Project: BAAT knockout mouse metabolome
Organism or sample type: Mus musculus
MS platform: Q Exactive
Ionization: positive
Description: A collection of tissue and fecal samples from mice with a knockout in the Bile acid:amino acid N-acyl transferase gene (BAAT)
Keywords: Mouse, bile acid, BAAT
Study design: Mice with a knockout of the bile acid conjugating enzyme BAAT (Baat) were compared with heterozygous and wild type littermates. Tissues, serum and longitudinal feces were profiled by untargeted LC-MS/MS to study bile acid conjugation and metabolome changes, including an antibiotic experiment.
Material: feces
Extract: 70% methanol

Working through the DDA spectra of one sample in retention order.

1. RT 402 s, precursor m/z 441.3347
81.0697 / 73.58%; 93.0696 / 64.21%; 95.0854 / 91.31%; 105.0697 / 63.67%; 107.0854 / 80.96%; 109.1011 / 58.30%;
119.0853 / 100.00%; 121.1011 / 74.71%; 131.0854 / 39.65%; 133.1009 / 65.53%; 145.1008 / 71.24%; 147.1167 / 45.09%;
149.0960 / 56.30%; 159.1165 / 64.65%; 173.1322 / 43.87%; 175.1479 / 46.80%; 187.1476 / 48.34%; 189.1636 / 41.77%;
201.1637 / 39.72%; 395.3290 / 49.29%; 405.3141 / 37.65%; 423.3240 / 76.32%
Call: Likely formula C29H44O3 ([M+H]+, ion C29H45O3+). Confidence 0.73.
Peaks:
- m/z 423.3240 C29H43O2+ (H2O lost)
- m/z 405.3141 C29H41O+ (2 H2O lost)
- m/z 395.3290 C28H43O+ (CH2O2 lost)
- m/z 201.1637 C15H21+
- m/z 189.1636 C14H21+
- m/z 187.1476 C14H19+
- m/z 175.1479 C13H19+
- m/z 173.1322 C13H17+
- m/z 159.1165 C12H15+
- m/z 149.0960 C10H13O+
- m/z 147.1167 C11H15+
- m/z 145.1008 C11H13+
- m/z 133.1009 C10H13+
- m/z 131.0854 C10H11+
- m/z 121.1011 C9H13+
- m/z 119.0853 C9H11+
- m/z 109.1011 C8H13+
- m/z 107.0854 C8H11+
- m/z 105.0697 C8H9+
- m/z 95.0854 C7H11+
- m/z 93.0696 C7H9+
- m/z 81.0697 C6H9+

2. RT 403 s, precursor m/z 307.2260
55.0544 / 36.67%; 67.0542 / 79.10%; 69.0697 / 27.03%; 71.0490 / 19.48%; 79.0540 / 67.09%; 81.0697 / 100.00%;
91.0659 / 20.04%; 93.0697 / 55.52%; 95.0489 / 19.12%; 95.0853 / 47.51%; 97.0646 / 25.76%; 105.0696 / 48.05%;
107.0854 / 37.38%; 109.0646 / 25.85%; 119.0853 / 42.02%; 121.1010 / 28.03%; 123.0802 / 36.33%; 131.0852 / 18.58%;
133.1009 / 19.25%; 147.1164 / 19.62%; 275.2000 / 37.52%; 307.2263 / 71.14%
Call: Likely formula C19H30O3 ([M+H]+, ion C19H31O3+). Confidence 0.70.
Peaks:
- m/z 307.2263 C19H31O3+ precursor
- m/z 275.2000 C18H27O2+ (CH4O lost)
- m/z 147.1164 C11H15+
- m/z 133.1009 C10H13+
- m/z 131.0852 C10H11+
- m/z 123.0802 C8H11O+
- m/z 121.1010 C9H13+
- m/z 119.0853 C9H11+
- m/z 109.0646 C7H9O+
- m/z 107.0854 C8H11+
- m/z 105.0696 C8H9+
- m/z 97.0646 C6H9O+
- m/z 95.0853 C7H11+
- m/z 95.0489 C6H7O+
- m/z 93.0697 C7H9+
- m/z 81.0697 C6H9+
- m/z 79.0540 C6H7+
- m/z 71.0490 C4H7O+
- m/z 69.0697 C5H9+
- m/z 67.0542 C5H7+
- m/z 55.0544 C4H7+

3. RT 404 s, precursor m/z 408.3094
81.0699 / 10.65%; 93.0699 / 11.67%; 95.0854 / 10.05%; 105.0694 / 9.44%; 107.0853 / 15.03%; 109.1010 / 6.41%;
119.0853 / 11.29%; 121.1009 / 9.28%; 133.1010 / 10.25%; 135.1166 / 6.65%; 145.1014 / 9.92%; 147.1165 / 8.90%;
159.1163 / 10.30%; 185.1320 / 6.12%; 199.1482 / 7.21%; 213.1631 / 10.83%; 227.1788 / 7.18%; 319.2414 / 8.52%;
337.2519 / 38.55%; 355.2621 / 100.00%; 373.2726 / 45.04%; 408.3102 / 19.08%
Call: The ion is C24H42NO4+. Likely class: Steroids and steroid derivatives. Confidence 1.00.
Structure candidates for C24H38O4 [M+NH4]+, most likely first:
- Apocholic acid, CC(CCC(=O)O)C1CCC2=C3CCC4CC(O)CCC4(C)C3CC(O)C21C (0.37)
- 7alpha-hydroxy-3-oxo-5beta-cholan-24-oate, CC(CCC(=O)O)C1CCC2C3C(O)CC4CC(=O)CCC4(C)C3CCC12C (0.07)
- not listed (0.56)
Peaks:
- m/z 408.3102 C24H42NO4+ precursor
- m/z 373.2726 C24H37O3+ (H2O + NH3 lost)
- m/z 355.2621 C24H35O2+ (2 H2O + NH3 lost)
- m/z 337.2519 C24H33O+ (H9NO3 lost)
- m/z 319.2414 C24H31+ (H11NO4 lost)
- m/z 213.1631 C16H21+
- m/z 199.1482 C15H19+
- m/z 185.1320 C14H17+
- m/z 159.1163 C12H15+
- m/z 147.1165 C11H15+
- m/z 145.1014 C11H13+
- m/z 135.1166 C10H15+
- m/z 133.1010 C10H13+
- m/z 121.1009 C9H13+
- m/z 119.0853 C9H11+
- m/z 109.1010 C8H13+
- m/z 107.0853 C8H11+
- m/z 105.0694 C8H9+
- m/z 95.0854 C7H11+
- m/z 93.0699 C7H9+
- m/z 81.0699 C6H9+

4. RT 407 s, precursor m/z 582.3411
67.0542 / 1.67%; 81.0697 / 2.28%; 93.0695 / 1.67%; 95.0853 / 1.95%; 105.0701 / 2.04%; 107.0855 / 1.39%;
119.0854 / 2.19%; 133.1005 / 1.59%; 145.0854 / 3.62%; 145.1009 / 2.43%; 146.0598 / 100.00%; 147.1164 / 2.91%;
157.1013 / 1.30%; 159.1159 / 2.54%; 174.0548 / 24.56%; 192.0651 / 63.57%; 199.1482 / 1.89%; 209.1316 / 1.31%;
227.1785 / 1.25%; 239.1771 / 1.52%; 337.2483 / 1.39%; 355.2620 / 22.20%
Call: Likely formula C34H47NO7 ([M+H]+, ion C34H48NO7+). Likely class: Steroids and steroid derivatives. Confidence 0.98.
Structure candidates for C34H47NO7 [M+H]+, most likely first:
- CC(CCC(=O)O)C1CCC2C3C(O)CC4CC(OC(=O)CC5C(=O)Nc6ccccc65)CCC4(C)C3CC(O)C12C (in silico) (0.17)
- not listed (0.83)
Peaks:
- m/z 355.2620 C24H35O2+
- m/z 192.0651 C10H10NO3+
- m/z 174.0548 C10H8NO2+
- m/z 146.0598 C9H8NO+

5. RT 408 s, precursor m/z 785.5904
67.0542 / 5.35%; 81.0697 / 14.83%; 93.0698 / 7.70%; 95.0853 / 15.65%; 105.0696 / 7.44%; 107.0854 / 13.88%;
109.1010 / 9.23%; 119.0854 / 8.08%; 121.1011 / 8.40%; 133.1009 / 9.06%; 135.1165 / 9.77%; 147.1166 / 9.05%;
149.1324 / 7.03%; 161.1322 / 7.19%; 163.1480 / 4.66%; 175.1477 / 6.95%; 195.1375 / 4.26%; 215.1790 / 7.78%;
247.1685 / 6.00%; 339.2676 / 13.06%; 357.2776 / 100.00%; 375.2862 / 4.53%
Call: The ion is C48H81O8+. Confidence 1.00.
Structure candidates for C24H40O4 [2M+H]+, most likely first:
- Deoxycholic acid, CC(CCC(=O)O)C1CCC2C3CCC4CC(O)CCC4(C)C3CC(O)C12C (0.30)
- ChenoDeoxyCholic acid, CC(CCC(=O)O)C1CCC2C3C(O)CC4CC(O)CCC4(C)C3CCC12C (0.04)
- not listed (0.66)
Peaks:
- m/z 357.2776 C24H37O2+
- m/z 339.2676 C24H35O+
- m/z 247.1685 C16H23O2+
- m/z 215.1790 C16H23+
- m/z 195.1375 C12H19O2+
- m/z 175.1477 C13H19+
- m/z 163.1480 C12H19+
- m/z 161.1322 C12H17+
- m/z 149.1324 C11H17+
- m/z 147.1166 C11H15+
- m/z 135.1165 C10H15+
- m/z 133.1009 C10H13+
- m/z 121.1011 C9H13+
- m/z 119.0854 C9H11+
- m/z 109.1010 C8H13+
- m/z 107.0854 C8H11+
- m/z 105.0696 C8H9+
- m/z 95.0853 C7H11+
- m/z 93.0698 C7H9+
- m/z 81.0697 C6H9+
- m/z 67.0542 C5H7+

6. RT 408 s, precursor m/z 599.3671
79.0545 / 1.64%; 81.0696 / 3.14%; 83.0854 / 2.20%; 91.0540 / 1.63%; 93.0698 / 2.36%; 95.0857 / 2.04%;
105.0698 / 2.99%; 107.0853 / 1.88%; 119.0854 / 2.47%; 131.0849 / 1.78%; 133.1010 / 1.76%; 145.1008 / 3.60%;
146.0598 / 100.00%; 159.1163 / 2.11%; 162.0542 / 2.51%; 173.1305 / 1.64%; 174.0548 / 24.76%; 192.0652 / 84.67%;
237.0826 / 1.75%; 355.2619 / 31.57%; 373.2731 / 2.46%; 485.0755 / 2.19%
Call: Likely formula C34H47NO7 ([M+NH4]+, ion C34H51N2O7+). Confidence 0.97.
Structure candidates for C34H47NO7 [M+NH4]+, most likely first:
- CC(CCC(=O)O)C1CCC2C3C(O)CC4CC(OC(=O)CC5C(=O)Nc6ccccc65)CCC4(C)C3CC(O)C12C (in silico) (0.15)
- not listed (0.85)
Peaks:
- m/z 355.2619 C24H35O2+
- m/z 192.0652 C10H10NO3+
- m/z 174.0548 C10H8NO2+
- m/z 146.0598 C9H8NO+

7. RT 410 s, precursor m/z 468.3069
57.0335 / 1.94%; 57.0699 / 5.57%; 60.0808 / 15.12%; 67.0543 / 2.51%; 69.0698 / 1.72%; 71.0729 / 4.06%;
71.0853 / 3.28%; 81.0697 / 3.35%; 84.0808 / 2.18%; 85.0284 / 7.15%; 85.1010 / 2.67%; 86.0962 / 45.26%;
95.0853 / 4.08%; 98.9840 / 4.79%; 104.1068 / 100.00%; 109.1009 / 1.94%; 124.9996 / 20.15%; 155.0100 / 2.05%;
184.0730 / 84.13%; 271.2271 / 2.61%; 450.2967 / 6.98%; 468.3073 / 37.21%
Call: LPC 14:0, C22H46NO7P, [M+H]+; lysophosphatidylcholine by its class-specific fragments.
Peaks:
- m/z 468.3073 C22H47NO7P+ precursor
- m/z 450.2967 C22H45NO6P+ (H2O lost)
- m/z 184.0730 C5H15NO4P+
- m/z 124.9996 C2H6O4P+
- m/z 104.1068 C5H14NO+
- m/z 98.9840 H4O4P+
- m/z 95.0853 C7H11+
- m/z 86.0962 C5H12N+
- m/z 85.0284 C4H5O2+
- m/z 60.0808 C3H10N+
- m/z 57.0699 C4H9+

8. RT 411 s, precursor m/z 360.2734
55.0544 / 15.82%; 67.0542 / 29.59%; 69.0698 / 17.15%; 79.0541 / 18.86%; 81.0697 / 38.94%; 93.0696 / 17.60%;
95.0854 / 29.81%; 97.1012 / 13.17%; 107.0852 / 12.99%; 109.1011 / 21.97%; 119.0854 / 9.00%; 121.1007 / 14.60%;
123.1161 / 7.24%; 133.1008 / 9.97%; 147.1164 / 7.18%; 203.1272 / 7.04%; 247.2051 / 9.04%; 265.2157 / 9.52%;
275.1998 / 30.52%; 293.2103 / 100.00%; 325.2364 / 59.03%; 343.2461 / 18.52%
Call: Likely formula C19H34O5 ([M+NH4]+, ion C19H38NO5+). Confidence 0.99.
Peaks:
- m/z 343.2461 C19H35O5+ (NH3 lost)
- m/z 325.2364 C19H33O4+ (H2O + NH3 lost)
- m/z 293.2103 C18H29O3+ (CH9NO2 lost)
- m/z 275.1998 C18H27O2+ (CH11NO3 lost)
- m/z 265.2157 C17H29O2+ (C2H9NO3 lost)
- m/z 247.2051 C17H27O+
- m/z 203.1272 C10H19O4+
- m/z 147.1164 C11H15+
- m/z 133.1008 C10H13+
- m/z 123.1161 C9H15+
- m/z 121.1007 C9H13+
- m/z 119.0854 C9H11+
- m/z 109.1011 C8H13+
- m/z 107.0852 C8H11+
- m/z 97.1012 C7H13+
- m/z 95.0854 C7H11+
- m/z 93.0696 C7H9+
- m/z 81.0697 C6H9+
- m/z 79.0541 C6H7+
- m/z 69.0698 C5H9+
- m/z 67.0542 C5H7+
- m/z 55.0544 C4H7+

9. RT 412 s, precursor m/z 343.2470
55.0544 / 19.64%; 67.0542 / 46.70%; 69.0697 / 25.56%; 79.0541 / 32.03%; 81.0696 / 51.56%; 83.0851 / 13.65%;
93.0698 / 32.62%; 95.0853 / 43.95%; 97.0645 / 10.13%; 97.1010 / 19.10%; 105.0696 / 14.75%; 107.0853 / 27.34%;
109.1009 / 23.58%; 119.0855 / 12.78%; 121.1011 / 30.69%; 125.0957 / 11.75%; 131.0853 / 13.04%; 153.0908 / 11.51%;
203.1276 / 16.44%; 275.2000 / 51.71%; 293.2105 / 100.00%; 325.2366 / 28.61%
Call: The ion is C19H35O5+. Confidence 1.00. Co-elutes with 8, which gives this ion as a fragment: possibly formed in the source.
Peaks:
- m/z 325.2366 C19H33O4+ (H2O lost)
- m/z 293.2105 C18H29O3+ (CH6O2 lost)
- m/z 275.2000 C18H27O2+ (CH8O3 lost)
- m/z 203.1276 C10H19O4+
- m/z 153.0908 C9H13O2+
- m/z 131.0853 C10H11+
- m/z 125.0957 C8H13O+
- m/z 121.1011 C9H13+
- m/z 119.0855 C9H11+
- m/z 109.1009 C8H13+
- m/z 107.0853 C8H11+
- m/z 105.0696 C8H9+
- m/z 97.1010 C7H13+
- m/z 97.0645 C6H9O+
- m/z 95.0853 C7H11+
- m/z 93.0698 C7H9+
- m/z 83.0851 C6H11+
- m/z 81.0696 C6H9+
- m/z 79.0541 C6H7+
- m/z 69.0697 C5H9+
- m/z 67.0542 C5H7+
- m/z 55.0544 C4H7+

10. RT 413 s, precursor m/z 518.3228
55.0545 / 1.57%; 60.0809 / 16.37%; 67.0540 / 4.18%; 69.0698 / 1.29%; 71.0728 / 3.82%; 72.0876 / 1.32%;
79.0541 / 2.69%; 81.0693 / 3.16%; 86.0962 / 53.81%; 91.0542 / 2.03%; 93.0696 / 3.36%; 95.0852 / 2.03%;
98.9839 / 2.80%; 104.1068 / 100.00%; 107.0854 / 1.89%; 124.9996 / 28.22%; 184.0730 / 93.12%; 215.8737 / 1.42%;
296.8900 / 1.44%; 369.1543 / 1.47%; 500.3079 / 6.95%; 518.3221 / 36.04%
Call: [M+H]+ of LPC 18:3, C26H48NO7P (rule-based lipid annotation).
Peaks:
- m/z 518.3221 C26H49NO7P+ precursor
- m/z 184.0730 C5H15NO4P+
- m/z 124.9996 C2H6O4P+
- m/z 104.1068 C5H14NO+
- m/z 86.0962 C5H12N+
- m/z 67.0540 C5H7+
- m/z 60.0809 C3H10N+

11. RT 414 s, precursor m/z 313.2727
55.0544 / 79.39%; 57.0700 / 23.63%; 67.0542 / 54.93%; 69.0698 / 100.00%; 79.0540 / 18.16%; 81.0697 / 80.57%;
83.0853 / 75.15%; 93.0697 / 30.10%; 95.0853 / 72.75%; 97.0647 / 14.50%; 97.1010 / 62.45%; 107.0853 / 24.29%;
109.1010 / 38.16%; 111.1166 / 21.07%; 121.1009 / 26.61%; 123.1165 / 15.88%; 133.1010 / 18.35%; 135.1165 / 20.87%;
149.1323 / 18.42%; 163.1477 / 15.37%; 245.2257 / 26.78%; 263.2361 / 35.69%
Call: The ion is C19H37O3+. Likely class: Fatty Acyls. Confidence 1.00.
Peaks:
- m/z 263.2361 C18H31O+ (CH6O2 lost)
- m/z 245.2257 C18H29+ (CH8O3 lost)
- m/z 163.1477 C12H19+
- m/z 149.1323 C11H17+
- m/z 135.1165 C10H15+
- m/z 133.1010 C10H13+
- m/z 123.1165 C9H15+
- m/z 121.1009 C9H13+
- m/z 111.1166 C8H15+
- m/z 109.1010 C8H13+
- m/z 107.0853 C8H11+
- m/z 97.1010 C7H13+
- m/z 97.0647 C6H9O+
- m/z 95.0853 C7H11+
- m/z 93.0697 C7H9+
- m/z 83.0853 C6H11+
- m/z 81.0697 C6H9+
- m/z 79.0540 C6H7+
- m/z 69.0698 C5H9+
- m/z 67.0542 C5H7+
- m/z 57.0700 C4H9+
- m/z 55.0544 C4H7+

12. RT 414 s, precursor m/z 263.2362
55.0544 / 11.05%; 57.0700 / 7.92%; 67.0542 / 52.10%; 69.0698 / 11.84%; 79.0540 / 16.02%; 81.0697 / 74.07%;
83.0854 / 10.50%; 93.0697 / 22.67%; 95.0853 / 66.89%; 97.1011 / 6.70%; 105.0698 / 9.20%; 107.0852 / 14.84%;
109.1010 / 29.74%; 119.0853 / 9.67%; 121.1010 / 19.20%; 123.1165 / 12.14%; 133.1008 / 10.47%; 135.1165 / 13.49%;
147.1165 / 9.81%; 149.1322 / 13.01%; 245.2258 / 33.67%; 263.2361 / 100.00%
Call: The ion is C18H31O+. Likely class: Fatty Acyls. Confidence 1.00. Co-elutes with 11, which gives this ion as a fragment: possibly formed in the source.
Peaks:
- m/z 263.2361 C18H31O+ precursor
- m/z 245.2258 C18H29+ (H2O lost)
- m/z 149.1322 C11H17+
- m/z 147.1165 C11H15+
- m/z 135.1165 C10H15+
- m/z 133.1008 C10H13+
- m/z 123.1165 C9H15+
- m/z 121.1010 C9H13+
- m/z 119.0853 C9H11+
- m/z 109.1010 C8H13+
- m/z 107.0852 C8H11+
- m/z 105.0698 C8H9+
- m/z 97.1011 C7H13+
- m/z 95.0853 C7H11+
- m/z 93.0697 C7H9+
- m/z 83.0854 C6H11+
- m/z 81.0697 C6H9+
- m/z 79.0540 C6H7+
- m/z 69.0698 C5H9+
- m/z 67.0542 C5H7+
- m/z 57.0700 C4H9+
- m/z 55.0544 C4H7+

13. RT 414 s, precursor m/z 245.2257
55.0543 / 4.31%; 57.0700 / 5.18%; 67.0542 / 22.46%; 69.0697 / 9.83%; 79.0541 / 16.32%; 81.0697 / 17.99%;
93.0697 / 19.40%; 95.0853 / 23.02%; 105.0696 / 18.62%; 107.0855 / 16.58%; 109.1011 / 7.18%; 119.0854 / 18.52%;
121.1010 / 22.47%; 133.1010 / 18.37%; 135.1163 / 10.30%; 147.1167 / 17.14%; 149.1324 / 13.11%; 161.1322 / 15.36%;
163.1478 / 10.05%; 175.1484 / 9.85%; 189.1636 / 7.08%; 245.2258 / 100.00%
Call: The ion is best explained as C18H29+. Co-elutes with 11, which gives this ion as a fragment: possibly formed in the source.
Peaks:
- m/z 245.2258 C18H29+ precursor
- m/z 189.1636 C14H21+ (C4H8 lost)
- m/z 175.1484 C13H19+ (C5H10 lost)
- m/z 163.1478 C12H19+ (C6H10 lost)
- m/z 161.1322 C12H17+ (C6H12 lost)
- m/z 149.1324 C11H17+ (C7H12 lost)
- m/z 147.1167 C11H15+ (C7H14 lost)
- m/z 135.1163 C10H15+
- m/z 133.1010 C10H13+
- m/z 121.1010 C9H13+
- m/z 119.0854 C9H11+
- m/z 109.1011 C8H13+
- m/z 107.0855 C8H11+
- m/z 105.0696 C8H9+
- m/z 95.0853 C7H11+
- m/z 93.0697 C7H9+
- m/z 81.0697 C6H9+
- m/z 79.0541 C6H7+
- m/z 69.0697 C5H9+
- m/z 67.0542 C5H7+
- m/z 57.0700 C4H9+
- m/z 55.0543 C4H7+

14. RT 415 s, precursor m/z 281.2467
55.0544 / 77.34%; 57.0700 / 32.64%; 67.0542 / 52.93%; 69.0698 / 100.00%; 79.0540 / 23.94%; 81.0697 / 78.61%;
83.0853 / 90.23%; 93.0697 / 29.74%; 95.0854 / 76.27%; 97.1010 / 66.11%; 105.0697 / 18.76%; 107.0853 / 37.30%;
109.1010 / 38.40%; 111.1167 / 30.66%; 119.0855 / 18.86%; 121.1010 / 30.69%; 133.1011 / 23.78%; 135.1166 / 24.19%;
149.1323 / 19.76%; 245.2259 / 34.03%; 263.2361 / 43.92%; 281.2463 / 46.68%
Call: The ion is C18H33O2+. Likely class: Fatty Acyls. Confidence 1.00.
Peaks:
- m/z 281.2463 C18H33O2+ precursor
- m/z 263.2361 C18H31O+ (H2O lost)
- m/z 245.2259 C18H29+ (2 H2O lost)
- m/z 149.1323 C11H17+
- m/z 135.1166 C10H15+
- m/z 133.1011 C10H13+
- m/z 121.1010 C9H13+
- m/z 119.0855 C9H11+
- m/z 111.1167 C8H15+
- m/z 109.1010 C8H13+
- m/z 107.0853 C8H11+
- m/z 105.0697 C8H9+
- m/z 97.1010 C7H13+
- m/z 95.0854 C7H11+
- m/z 93.0697 C7H9+
- m/z 83.0853 C6H11+
- m/z 81.0697 C6H9+
- m/z 79.0540 C6H7+
- m/z 69.0698 C5H9+
- m/z 67.0542 C5H7+
- m/z 57.0700 C4H9+
- m/z 55.0544 C4H7+

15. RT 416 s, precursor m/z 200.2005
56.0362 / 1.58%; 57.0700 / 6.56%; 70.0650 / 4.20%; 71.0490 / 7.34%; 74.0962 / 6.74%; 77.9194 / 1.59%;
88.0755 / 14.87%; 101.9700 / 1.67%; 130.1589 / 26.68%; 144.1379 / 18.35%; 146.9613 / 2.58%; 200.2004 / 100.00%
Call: Likely formula C12H25NO ([M+H]+, ion C12H26NO+). Confidence 0.99.
Structure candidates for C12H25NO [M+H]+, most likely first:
- N,N-dibutylbutanamide, CCCCN(CCCC)C(=O)CCC (0.47)
- not listed (0.53)
Peaks:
- m/z 200.2004 C12H26NO+ precursor
- m/z 144.1379 C8H18NO+ (C4H8 lost)
- m/z 130.1589 C8H20N+ (C4H6O lost)
- m/z 88.0755 C4H10NO+
- m/z 74.0962 C4H12N+
- m/z 71.0490 C4H7O+
- m/z 70.0650 C4H8N+
- m/z 57.0700 C4H9+

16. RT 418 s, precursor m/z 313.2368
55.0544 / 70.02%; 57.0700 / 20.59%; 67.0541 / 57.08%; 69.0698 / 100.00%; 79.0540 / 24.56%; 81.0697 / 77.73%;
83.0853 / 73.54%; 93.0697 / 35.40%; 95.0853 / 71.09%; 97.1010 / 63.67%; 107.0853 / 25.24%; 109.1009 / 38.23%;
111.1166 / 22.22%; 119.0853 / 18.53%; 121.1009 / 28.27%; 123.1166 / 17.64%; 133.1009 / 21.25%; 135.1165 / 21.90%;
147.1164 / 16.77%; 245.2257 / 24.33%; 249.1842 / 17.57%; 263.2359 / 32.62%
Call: The ion is C18H33O4+. Confidence 1.00.
Structure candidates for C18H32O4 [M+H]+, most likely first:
- dimethyl hexadec-2-enedioate, COC(=O)C=CCCCCCCCCCCCCC(=O)OC (0.26)
- not listed (0.74)
Peaks:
- m/z 249.1842 C16H25O2+ (C2H8O2 lost)
- m/z 147.1164 C11H15+
- m/z 135.1165 C10H15+
- m/z 133.1009 C10H13+
- m/z 123.1166 C9H15+
- m/z 121.1009 C9H13+
- m/z 119.0853 C9H11+
- m/z 111.1166 C8H15+
- m/z 109.1009 C8H13+
- m/z 107.0853 C8H11+
- m/z 97.1010 C7H13+
- m/z 95.0853 C7H11+
- m/z 93.0697 C7H9+
- m/z 83.0853 C6H11+
- m/z 81.0697 C6H9+
- m/z 79.0540 C6H7+
- m/z 69.0698 C5H9+
- m/z 67.0541 C5H7+
- m/z 57.0700 C4H9+
- m/z 55.0544 C4H7+

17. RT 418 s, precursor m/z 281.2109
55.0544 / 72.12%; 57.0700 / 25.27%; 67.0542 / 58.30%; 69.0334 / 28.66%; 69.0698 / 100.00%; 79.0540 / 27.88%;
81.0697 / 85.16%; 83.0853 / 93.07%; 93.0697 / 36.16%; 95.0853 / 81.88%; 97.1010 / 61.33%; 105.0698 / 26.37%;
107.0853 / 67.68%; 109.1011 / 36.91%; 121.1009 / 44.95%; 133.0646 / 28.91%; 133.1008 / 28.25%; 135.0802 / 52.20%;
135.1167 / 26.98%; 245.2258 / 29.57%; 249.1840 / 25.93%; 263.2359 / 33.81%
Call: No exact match. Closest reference: MG 16:1 ([M+H-H2O]+ 311.2581), shifted by -30.0470 (-C2H6). Ion formula C17H29O3+. The formula is firmer than the structure.
Peaks:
- m/z 135.1167 C10H15+
- m/z 133.1008 C10H13+
- m/z 121.1009 C9H13+
- m/z 109.1011 C8H13+
- m/z 107.0853 C8H11+
- m/z 105.0698 C8H9+
- m/z 97.1010 C7H13+
- m/z 95.0853 C7H11+
- m/z 93.0697 C7H9+
- m/z 83.0853 C6H11+
- m/z 81.0697 C6H9+
- m/z 79.0540 C6H7+
- m/z 69.0698 C5H9+
- m/z 69.0334 C4H5O+
- m/z 67.0542 C5H7+
- m/z 57.0700 C4H9+
- m/z 55.0544 C4H7+

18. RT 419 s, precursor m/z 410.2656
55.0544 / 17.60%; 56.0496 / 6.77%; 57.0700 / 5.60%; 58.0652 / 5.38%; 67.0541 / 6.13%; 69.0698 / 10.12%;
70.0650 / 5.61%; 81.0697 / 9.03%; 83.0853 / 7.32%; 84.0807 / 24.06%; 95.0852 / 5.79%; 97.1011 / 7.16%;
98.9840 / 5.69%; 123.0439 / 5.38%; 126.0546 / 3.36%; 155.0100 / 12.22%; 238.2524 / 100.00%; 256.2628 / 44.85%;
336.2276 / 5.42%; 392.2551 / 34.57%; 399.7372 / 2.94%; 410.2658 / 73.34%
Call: [M+H]+ of LPE O-14:1, C19H40NO6P. Confidence 0.92.
Peaks:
- m/z 410.2658 C19H41NO6P+ precursor
- m/z 392.2551 C19H39NO5P+ (H2O lost)
- m/z 256.2628 C16H34NO+
- m/z 238.2524 C16H32N+
- m/z 155.0100 C3H8O5P+
- m/z 123.0439 C7H7O2+
- m/z 98.9840 H4O4P+
- m/z 97.1011 C7H13+
- m/z 95.0852 C7H11+
- m/z 84.0807 C5H10N+
- m/z 83.0853 C6H11+
- m/z 81.0697 C6H9+
- m/z 70.0650 C4H8N+
- m/z 69.0698 C5H9+
- m/z 67.0541 C5H7+
- m/z 58.0652 C3H8N+
- m/z 57.0700 C4H9+
- m/z 56.0496 C3H6N+
- m/z 55.0544 C4H7+

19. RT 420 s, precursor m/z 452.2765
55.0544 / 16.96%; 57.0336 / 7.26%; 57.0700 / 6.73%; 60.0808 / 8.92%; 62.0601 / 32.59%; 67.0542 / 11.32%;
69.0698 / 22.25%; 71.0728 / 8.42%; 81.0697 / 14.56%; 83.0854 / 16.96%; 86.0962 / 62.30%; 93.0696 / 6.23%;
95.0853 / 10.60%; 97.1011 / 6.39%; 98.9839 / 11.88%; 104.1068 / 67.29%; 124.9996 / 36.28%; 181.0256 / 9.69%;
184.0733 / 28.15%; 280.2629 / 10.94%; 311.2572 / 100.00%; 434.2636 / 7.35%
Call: The ion is C21H43NO7P+. Likely class: Glycerophospholipids. Confidence 0.99.
Peaks:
- m/z 311.2572 C19H35O3+
- m/z 280.2629 C18H34NO+
- m/z 184.0733 C5H15NO4P+
- m/z 181.0256 C5H10O5P+
- m/z 124.9996 C2H6O4P+
- m/z 104.1068 C5H14NO+
- m/z 98.9839 H4O4P+
- m/z 97.1011 C7H13+
- m/z 95.0853 C7H11+
- m/z 93.0696 C7H9+
- m/z 86.0962 C5H12N+
- m/z 83.0854 C6H11+
- m/z 81.0697 C6H9+
- m/z 69.0698 C5H9+
- m/z 67.0542 C5H7+
- m/z 62.0601 C2H8NO+
- m/z 60.0808 C3H10N+
- m/z 57.0700 C4H9+
- m/z 57.0336 C3H5O+
- m/z 55.0544 C4H7+

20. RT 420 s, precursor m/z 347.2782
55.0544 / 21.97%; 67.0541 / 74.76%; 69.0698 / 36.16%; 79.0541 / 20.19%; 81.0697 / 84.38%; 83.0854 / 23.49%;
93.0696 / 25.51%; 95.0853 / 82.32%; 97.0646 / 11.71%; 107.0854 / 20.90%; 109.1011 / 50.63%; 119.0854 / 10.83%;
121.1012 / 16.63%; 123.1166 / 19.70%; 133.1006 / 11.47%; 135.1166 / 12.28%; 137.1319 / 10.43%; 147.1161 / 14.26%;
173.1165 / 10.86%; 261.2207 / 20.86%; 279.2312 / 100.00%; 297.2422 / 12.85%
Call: Likely formula C19H38O5 ([M+H]+, ion C19H39O5+). Confidence 0.97.
Structure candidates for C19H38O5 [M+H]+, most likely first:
- methyl (9S,12S,13S)-9,12,13-trihydroxyoctadecanoate, CCCCCC(O)C(O)CCC(O)CCCCCCCC(=O)OC (0.30)
- methyl 9,10,13-trihydroxyoctadecanoate, CCCCCC(O)CCC(O)C(O)CCCCCCCC(=O)OC (0.05)
- methyl 9,10,12-trihydroxyoctadecanoate, CCCCCCC(O)CC(O)C(O)CCCCCCCC(=O)OC (0.03)
- CCCCCC(O)C(O)CC(O)CCCCCCCCC(=O)OC (in silico) (0.03)
- not listed (0.59)
Peaks:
- m/z 297.2422 C18H33O3+ (CH6O2 lost)
- m/z 279.2312 C18H31O2+ (CH8O3 lost)
- m/z 261.2207 C18H29O+ (CH10O4 lost)
- m/z 173.1165 C9H17O3+
- m/z 147.1161 C11H15+
- m/z 137.1319 C10H17+
- m/z 135.1166 C10H15+
- m/z 133.1006 C10H13+
- m/z 123.1166 C9H15+
- m/z 121.1012 C9H13+
- m/z 119.0854 C9H11+
- m/z 109.1011 C8H13+
- m/z 107.0854 C8H11+
- m/z 97.0646 C6H9O+
- m/z 95.0853 C7H11+
- m/z 93.0696 C7H9+
- m/z 83.0854 C6H11+
- m/z 81.0697 C6H9+
- m/z 79.0541 C6H7+
- m/z 69.0698 C5H9+
- m/z 67.0541 C5H7+
- m/z 55.0544 C4H7+
